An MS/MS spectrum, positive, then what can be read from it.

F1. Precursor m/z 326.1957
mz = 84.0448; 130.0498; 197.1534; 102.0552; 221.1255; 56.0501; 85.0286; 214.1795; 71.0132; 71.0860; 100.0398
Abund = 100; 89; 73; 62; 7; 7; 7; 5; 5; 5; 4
assignment = C4H6NO+; C5H8NO3+; C12H21O2+; C4H8NO2+; -; C3H6N+; C4H5O2+; -; C3H3O2+; C5H11+; -
Call: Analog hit: 3-oxo-C12 homoserine lactone | CCCCCCCCCC(=O)CC(=O)NC1CCOC1=O | [M+H]+ | delta +27.9949 | +CO. Ion C17H28NO5+, neutral C17H27NO5. The scaffold is a hypothesis. Observed at 4.4 min.

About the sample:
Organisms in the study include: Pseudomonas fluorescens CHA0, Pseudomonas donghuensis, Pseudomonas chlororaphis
Instrument: Q Exactive HF
Study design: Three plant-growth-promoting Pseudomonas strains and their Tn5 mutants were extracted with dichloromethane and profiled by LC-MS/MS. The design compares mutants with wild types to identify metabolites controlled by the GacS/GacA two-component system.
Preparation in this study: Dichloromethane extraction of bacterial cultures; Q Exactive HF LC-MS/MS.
Sample: extract: dichloromethane
Data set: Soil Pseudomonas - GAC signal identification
